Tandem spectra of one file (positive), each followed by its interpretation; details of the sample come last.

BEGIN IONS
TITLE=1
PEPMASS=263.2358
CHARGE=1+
263.2366 100 precursor
245.2260 85 C18H29+ loss of H2O
95.0854 81 C7H11+
81.0698 65 C6H9+
109.1011 60 C8H13+
123.1167 37 C9H15+
67.0544 36 C5H7+
133.1010 29 C10H13+
147.1167 27 C11H15+
161.1324 25 C12H17+
149.1324 25 C11H17+
121.1012 25 C9H13+
179.0155 24
135.1167 20 C10H15+
119.0855 20 C9H11+
57.0702 19 C4H9+
93.0699 19 C7H9+
107.0853 19 C8H11+
175.1480 18 C13H19+ loss of C5H12O
137.1322 17 C10H17+
163.1479 17 C12H19+
83.0856 15 C6H11+
189.1637 13 C14H21+ loss of C4H10O
105.0698 13 C8H9+
165.1637 13 C12H21+ loss of C6H10O
71.0856 11 C5H11+
151.1480 11 C11H19+
97.1011 11 C7H13+
END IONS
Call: Ion formula C18H31O+; adduct and structure open. Likely class: Fatty Acyls. RT = 6.0 min

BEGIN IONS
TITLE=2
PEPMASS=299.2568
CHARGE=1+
83.0854 100 C6H11+
69.0700 98 C5H9+
97.1011 97 C7H13+
111.1168 55 C8H15+
95.0855 51 C7H11+
81.0698 44 C6H9+
245.2261 39 C18H29+ loss of 3 H2O
109.1012 37 C8H13+
133.1009 36 C10H13+
57.0702 36 C4H9+
147.1167 33 C11H15+
161.1326 33 C12H17+
149.1324 28 C11H17+
55.0545 28 C4H7+
121.1011 26 C9H13+
135.1168 25 C10H15+
263.2371 23 C18H31O+ loss of 2 H2O
123.1167 23 C9H15+
175.1481 22
119.0854 21 C9H11+
165.1274 21
107.0855 19 C8H11+
163.1477 18 C12H19+
71.0855 17 C5H11+
125.1324 16 C9H17+
105.0696 15 C8H9+
179.1431 15
67.0544 15 C5H7+
END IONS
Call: Ion formula C18H35O3+; adduct and structure open. RT = 6.0 min

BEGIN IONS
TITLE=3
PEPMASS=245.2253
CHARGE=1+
245.2265 100 precursor
133.1009 30 C10H13+
161.1322 25 C12H17+ loss of C6H12
147.1164 24 C11H15+ loss of C7H14
186.0092 23
180.9839 18
95.0852 18 C7H11+
175.1482 18 C13H19+ loss of C5H10
119.0855 18 C9H11+
121.1011 17 C9H13+
81.0700 16 C6H9+
163.1483 15 C12H19+ loss of C6H10
189.1639 15 C14H21+ loss of C4H8
180.9547 14
222.0296 13
149.1326 13 C11H17+ loss of C7H12
223.0661 13
57.0702 13 C4H9+
135.1167 13 C10H15+
162.9734 12
109.1010 11 C8H13+
105.0699 11 C8H9+
93.0699 10 C7H9+
204.0186 10
69.0699 6 C5H9+
91.0540 6 C7H7+
83.0855 5 C6H11+
107.0855 5 C8H11+
END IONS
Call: Ion formula C18H29+; adduct and structure open. RT = 6.0 min.
Ranked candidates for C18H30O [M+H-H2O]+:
octadeca-7,9,12,15-tetraen-6-ol, CCC=CCC=CCC=CC=CC(O)CCCCC: 0.44
octadeca-3,6,10,12-tetraen-9-ol, CCC=CCC=CCC(O)C=CC=CCCCCC: 0.06
octadeca-4,6,9,12-tetraen-3-ol, CCCCCC=CCC=CCC=CC=CC(O)CC: 0.04
something else: 0.46

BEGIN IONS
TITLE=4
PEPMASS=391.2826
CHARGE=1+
355.2625 100 C24H35O2+ loss of 2 H2O
337.2521 71 C24H33O+ loss of 3 H2O
149.0235 34 C8H5O3+
319.2414 22 C24H31+ loss of H8O4
159.1166 17 C12H15+
173.1323 14 C13H17+
199.1479 13 C15H19+
107.0855 13 C8H11+
213.1632 13 C16H21+
95.0855 11 C7H11+
147.1165 10 C11H15+
227.1786 10 C17H23+
207.1379 10 C13H19O2+
145.1012 10 C11H13+
109.1012 9 C8H13+
247.1700 9 C16H23O2+
135.1170 9 C10H15+
241.1581 9
241.1960 8
161.1327 8 C12H17+
151.1120 7 C10H15O+
191.1432 7 C13H19O+
81.0700 7 C6H9+
165.1275 7 C11H17O+
149.1324 7 C11H17+
245.1901 7 C17H25O+
223.1477 7
227.1430 6
END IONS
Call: C24H39O4+; most likely C24H38O4 as [M+H]+. No structure assigned. RT = 6.1 min.
Ranked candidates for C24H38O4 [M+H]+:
CC(CCC(=O)O)C1CCC2C3CC(=O)C4CC(O)CCC4(C)C3CCC12C: 0.09
3beta,7beta-Dihydroxychol-5-en-24-oic Acid, CC(CCC(=O)O)C1CCC2C3C(O)C=C4CC(O)CCC4(C)C3CCC12C: 0.05
something else: 0.86

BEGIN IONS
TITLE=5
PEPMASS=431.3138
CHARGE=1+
321.2573 100 C24H33+
339.2674 80 C24H35O+ loss of C3H8O3
161.1323 57 C12H17+
201.1632 46 C15H21+
175.1480 46 C13H19+
101.0597 45 C5H9O2+
147.1170 41 C11H15+
431.3192 40 precursor
215.1792 40 C16H23+
149.1326 34 C11H17+
121.1013 31 C9H13+
135.1170 30 C10H15+
189.1636 29 C14H21+
129.0544 28 C6H9O3+
95.0855 28 C7H11+
109.1013 28 C8H13+
177.1276 27 C12H17O+
81.0698 27 C6H9+
211.1470 25
239.1798 24 C18H23+
163.1476 24 C12H19+
133.1011 23 C10H13+
159.1173 21 C12H15+
107.0856 20 C8H11+
229.1953 19 C17H25+
229.1586 19 C16H21O+
163.1119 18 C11H15O+
257.1901 18 C18H25O+
END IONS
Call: Ion formula C27H43O4+; adduct and structure open. RT = 6.1 min

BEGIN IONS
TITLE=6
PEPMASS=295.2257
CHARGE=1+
97.0648 100 C6H9O+
212.9762 69
230.9868 52
147.1167 44 C11H15+
277.2157 36 C18H29O2+ loss of H2O
115.0866 34
95.0854 28 C7H11+
165.1275 27 C11H17O+
55.0183 27 C3H3O+
109.1012 22 C8H13+
135.1166 22 C10H15+
133.1009 19 C10H13+
151.1116 17 C10H15O+
163.1114 13 C11H15O+
113.0709 13
81.0699 12 C6H9+
125.0959 11 C8H13O+
121.1013 11 C9H13+
69.0700 10 C5H9+
149.1320 10 C11H17+
105.0695 10 C8H9+
273.0479 10
107.0852 8 C8H11+
123.0799 8 C8H11O+
67.0542 8 C5H7+
93.0702 7 C7H9+
57.0702 7 C4H9+
170.0235 7
END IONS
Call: Ion formula C18H31O3+; adduct and structure open. RT = 6.1 min

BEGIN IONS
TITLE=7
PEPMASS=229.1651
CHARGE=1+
115.0865 100 C5H11N2O+
164.9842 34
209.0603 20
188.0013 15
113.9636 12
163.9650 4
205.9879 4
131.9743 4
71.0858 4
174.9933 3
173.0774 3
81.0699 3
187.0154 3
155.0293 3
135.0231 3
146.9710 3
188.0171 3
118.0735 2
191.0886 2
119.9754 2
128.9493 2
85.1010 2
63.0925 2
END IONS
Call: Ion formula C10H21N4O2+; adduct and structure open. RT = 6.2 min

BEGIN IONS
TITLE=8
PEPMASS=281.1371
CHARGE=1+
135.0803 100 C9H11O+
217.0494 52
69.0336 40 C4H5O+
107.0855 39 C8H11+
199.0388 20
85.0284 12 C4H5O2+
57.0338 12 C3H5O+
83.0491 12 C5H7O+
111.0440 11 C6H7O2+
91.0389 9 C3H7O3+
61.0286 9 C2H5O2+
129.0545 8 C6H9O3+
84.9596 8
119.0856 6 C9H11+
235.0600 6
81.0334 5 C5H5O+
99.0440 4 C5H7O2+
147.0649 4
240.0654 4
55.0546 2
71.0492 2
87.0441 2
73.0284 2
103.0391 2
189.0544 2
55.0181 1
102.9704 1
101.0597 1
END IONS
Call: Ion formula C15H21O5+; adduct and structure open. RT = 6.2 min

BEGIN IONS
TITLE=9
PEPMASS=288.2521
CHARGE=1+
106.0862 100 C4H12NO2+
88.0757 59 C4H10NO+
227.2003 24 C14H27O2+ loss of C2H7NO
288.2532 7 precursor
70.0652 6 C4H8N+
270.2427 4 C16H32NO2+ loss of H2O
224.9925 3
116.0707 2
206.9819 2
57.0702 2
137.0687 1
71.0856 1
95.0854 1
END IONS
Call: C16H33NO3, seen as [M+H]+. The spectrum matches Lauryl diethanolamide, CCCCCCCCCCCC(=O)N(CCO)CCO (MSI level 2). Chain, branch and double-bond positions are not determined. RT = 6.3 min

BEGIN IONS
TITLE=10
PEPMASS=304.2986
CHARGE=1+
304.2994 100 precursor
212.2371 29 C14H30N+ loss of C7H8
91.0542 29 C7H7+
58.0654 8 C3H8N+
113.0597 5
115.0864 1
285.2982 1
232.9424 1
179.0153 1
104.0706 1
122.0815 1
284.1723 1
81.0697 1
END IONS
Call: [M]+ of C21H38N: Benzododecinium, CCCCCCCCCCCC[N+](C)(C)Cc1ccccc1, or an isomer much like it. RT = 6.3 min.
Ranked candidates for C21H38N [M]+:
Benzododecinium, CCCCCCCCCCCC[N+](C)(C)Cc1ccccc1: 0.96
something else: 0.04

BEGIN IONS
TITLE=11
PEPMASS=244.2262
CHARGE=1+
62.0603 100 C2H8NO+
227.2003 13 C14H27O2+ loss of NH3
202.2165 13 C12H28NO+ loss of C2H2O
244.2272 11 precursor
226.2161 8 C14H28NO+ loss of H2O
57.0702 7 C4H9+
95.0856 6 C7H11+
71.0855 6 C5H11+
109.1013 5 C8H13+
85.1012 4 C6H13+
180.9552 4
162.9072 3
180.9838 3
186.0082 3
83.0855 2
222.0291 2
204.0196 1
183.1744 1
84.9600 1
198.2217 1
162.9741 1
END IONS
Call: N-acylethanolamine; NAE 12:0; C14H29NO2; [M+H]+. RT = 6.4 min

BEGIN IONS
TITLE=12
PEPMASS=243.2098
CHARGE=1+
243.2107 100 precursor
147.1166 18 C11H15+ loss of C7H12
187.1480 15 C14H19+ loss of C4H8
95.0853 13 C7H11+
178.9597 12
161.1326 11 C12H17+ loss of C6H10
149.1325 11 C11H17+ loss of C7H10
135.1168 11 C10H15+
81.0698 9 C6H9+
133.1015 8 C10H13+
121.1010 8 C9H13+
107.0853 7 C8H11+
109.1012 7 C8H13+
173.1326 6 C13H17+ loss of C5H10
201.1637 6 C15H21+ loss of C3H6
105.0699 5 C8H9+
119.0856 4 C9H11+
159.1170 2 C12H15+ loss of C6H12
132.9667 2
215.1789 2 C16H23+ loss of C2H4
71.0855 2 C5H11+
114.9560 2
131.0853 2 C10H11+
93.0699 2 C7H9+
161.0301 2
57.0702 1 C4H9+
145.1013 1 C11H13+ loss of C7H14
67.0544 1 C5H7+
END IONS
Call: Ion formula C18H27+; adduct and structure open. RT = 6.5 min

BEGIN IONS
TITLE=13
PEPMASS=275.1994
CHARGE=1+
275.2003 100 precursor
161.1322 44 C12H17+
135.1170 37 C10H15+
147.1169 35 C11H15+
133.1012 28 C10H13+
95.0854 25 C7H11+
81.0699 25 C6H9+
161.0297 24
121.1011 22 C9H13+
257.1906 22 C18H25O+ loss of H2O
119.0855 19 C9H11+
109.1015 17 C8H13+
175.1480 17 C13H19+
107.0855 12 C8H11+
239.1795 12 C18H23+ loss of 2 H2O
93.0699 11 C7H9+
159.1166 10 C12H15+
179.1057 10 C11H15O2+ loss of C7H12
105.0695 9 C8H9+
215.1796 8 C16H23+ loss of C2H4O2
193.1211 8
97.0643 8 C6H9O+
123.1170 8 C9H15+
99.0441 7 C5H7O2+
127.0754 7 C7H11O2+
256.2640 7
212.2370 6
83.0855 6 C6H11+
END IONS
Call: Ion formula C18H27O2+; adduct and structure open. RT = 6.6 min

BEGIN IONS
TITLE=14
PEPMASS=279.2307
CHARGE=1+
95.0854 100 C7H11+
113.0960 95 C7H13O+
81.0698 89 C6H9+
85.1011 84 C6H13+
279.2313 62 precursor
109.1011 59 C8H13+
67.0543 56 C5H7+
57.0702 51 C4H9+
133.1010 48 C10H13+
123.1167 31 C9H15+
135.1167 30 C10H15+
121.1011 26 C9H13+
127.1116 25 C8H15O+
149.1324 24 C11H17+
93.0698 19 C7H9+
261.2207 18 C18H29O+ loss of H2O
107.0854 17 C8H11+
69.0699 17 C5H9+
91.0541 15 C7H7+
83.0854 15 C6H11+
137.1322 14 C10H17+
151.1116 11 C10H15O+
153.1273 10 C10H17O+
119.0857 10 C9H11+
159.1166 10
97.1011 10 C7H13+
167.1428 10 C11H19O+
151.1479 10 C11H19+
END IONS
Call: Ion formula C18H31O2+; adduct and structure open. Likely class: Fatty Acyls. RT = 6.6 min

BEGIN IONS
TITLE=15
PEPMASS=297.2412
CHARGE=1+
113.0960 100 C7H13O+
85.1011 86 C6H13+
95.0855 70 C7H11+
81.0698 66 C6H9+
57.0702 65 C4H9+
109.1011 53 C8H13+
67.0543 48 C5H7+
135.1167 48 C10H15+
279.2314 47 C18H31O2+ loss of H2O
127.1117 39 C8H15O+
133.1010 39 C10H13+
201.0717 34
121.1011 30 C9H13+
149.1324 26 C11H17+
107.0855 24 C8H11+
93.0699 24 C7H9+
123.1168 24 C9H15+
261.2211 22 C18H29O+ loss of 2 H2O
69.0700 21 C5H9+
153.1273 16 C10H17O+
167.1429 15 C11H19O+
83.0855 14 C6H11+
119.0855 14 C9H11+
151.1118 12 C10H15O+
91.0542 12 C7H7+
243.2106 12 C18H27+ loss of 3 H2O
147.1164 11 C11H15+
113.0709 11
END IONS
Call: Ion formula C18H33O3+; adduct and structure open. RT = 6.6 min

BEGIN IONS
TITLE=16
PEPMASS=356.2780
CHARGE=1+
186.1488 100 C10H20NO2+
296.2583 68 C18H34NO2+ loss of C2H4O2
210.1485 53 C12H20NO2+
356.2789 49 precursor
95.0855 48 C7H11+
168.1383 48 C10H18NO+
109.1012 45 C8H13+
279.2317 37 C18H31O2+ loss of C2H7NO2
81.0698 33 C6H9+
113.0959 23 C7H13O+
261.2208 22 C18H29O+ loss of C2H9NO3
123.1166 20 C9H15+
67.0544 17 C5H7+
60.0447 16 C2H6NO+
338.2682 15 C20H36NO3+ loss of H2O
85.1013 14 C6H13+
278.2477 14 C18H32NO+ loss of C2H6O3
114.1278 12 C7H16N+
149.1325 10 C11H17+
320.2579 9 C20H34NO2+ loss of 2 H2O
133.1015 9 C10H13+
121.1012 9 C9H13+
151.1113 8 C10H15O+
314.2681 8 C18H36NO3+ loss of C2H2O
167.1425 8 C11H19O+
137.1325 6 C10H17+
155.1063 5 C9H15O2+
135.1168 5 C10H15+
END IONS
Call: Ion formula C20H38NO4+; adduct and structure open. RT = 6.6 min

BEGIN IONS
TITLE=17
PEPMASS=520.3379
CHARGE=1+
184.0733 100 C5H15NO4P+
104.1069 86 C5H14NO+
86.0963 11 C5H12N+
60.0810 4 C3H10N+
502.3269 2
337.2717 2
124.9995 2
137.0681 1
258.1085 1
183.0535 1
235.2842 1
68.0050 1
221.0772 1
END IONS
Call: lysophosphatidylcholine; LPC 18:2; C26H50NO7P; [M+H]+. The chain is known only by its carbons and double bonds. RT = 6.7 min

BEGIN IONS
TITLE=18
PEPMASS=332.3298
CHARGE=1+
332.3306 100 precursor
91.0541 27 C7H7+
240.2685 25 C16H34N+ loss of C7H8
58.0654 7 C3H8N+
291.2030 1
269.0165 1
314.7840 1
324.3984 1
211.1852 1
51.9710 1
END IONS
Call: Ion formula C23H42N+; adduct and structure open. RT = 6.8 min

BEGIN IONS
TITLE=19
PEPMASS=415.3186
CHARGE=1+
119.0855 100 C9H11+
397.3108 86 C27H41O2+ loss of H2O
145.1010 11 C11H13+
241.1938 9
97.1012 8 C7H13+
302.7411 8
137.0683 7
303.2310 7 C20H31O2+
215.1800 6 C16H23+
124.0910 6
255.2121 6
131.0853 6 C10H11+
168.9361 5
END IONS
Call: Ion formula C27H43O3+; adduct and structure open. RT = 6.8 min

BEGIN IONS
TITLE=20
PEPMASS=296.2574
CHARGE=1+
127.1118 100 C8H15O+
57.0702 83 C4H9+
169.1224 42 C10H17O2+
109.1012 41 C8H13+
201.0722 40
215.0112 40
113.0710 37
279.2318 36 C18H31O2+ loss of NH3
135.1168 28 C10H15+
95.0855 25 C7H11+
81.0698 23 C6H9+
67.0544 20 C5H7+
153.1276 20 C10H17O+
171.0215 19
233.0213 19
119.0855 14 C9H11+
123.1170 12 C9H15+
228.0193 12
261.2215 12 C18H29O+ loss of H2O + NH3
170.0245 11
187.0166 11
214.9734 11
189.0320 10
231.9000 10
107.0854 9 C8H11+
232.0246 9
214.0139 9
121.1012 8 C9H13+
END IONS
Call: Ion formula C18H34NO2+; adduct and structure open. RT = 6.9 min

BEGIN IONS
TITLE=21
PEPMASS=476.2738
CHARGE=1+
433.2323 100 C19H39NaO7P+ loss of C2H5N
313.2737 40 C19H37O3+
415.2207 22 C19H37NaO6P+ loss of C2H7NO
412.1250 19
120.9661 15
195.0025 10 C3H9NaO6P+
430.1352 9
353.2672 5 C19H38NaO4+
145.9977 3 C2H6NNaO3P+
89.0599 3
187.0159 3
176.9931 3 C3H7NaO5P+
243.0486 2
372.4494 2
407.1162 2
137.0683 2
61.9945 2
END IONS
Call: LPE 16:0, C21H44NO7P, [M+Na]+ (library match). RT = 7.0 min

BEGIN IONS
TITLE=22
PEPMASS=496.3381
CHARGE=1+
184.0732 100 C5H15NO4P+
104.1069 79 C5H14NO+
86.0964 10 C5H12N+
313.2729 4
478.3260 4
60.0810 3
124.9998 2
496.3386 2 precursor
258.1099 1
419.2583 1
89.0597 1
END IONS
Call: lysophosphatidylcholine; LPC 16:0; C24H50NO7P; [M+H]+. RT = 7.0 min

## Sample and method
Organism: Nasua nasua
Instrument: Q Exactive
Preparation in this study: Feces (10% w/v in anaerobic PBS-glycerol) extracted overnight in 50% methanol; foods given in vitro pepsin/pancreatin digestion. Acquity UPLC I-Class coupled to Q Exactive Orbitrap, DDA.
Method: LC-MS/MS, Q Exactive, DDA
Material: feces
Extract: 50% methanol
Title: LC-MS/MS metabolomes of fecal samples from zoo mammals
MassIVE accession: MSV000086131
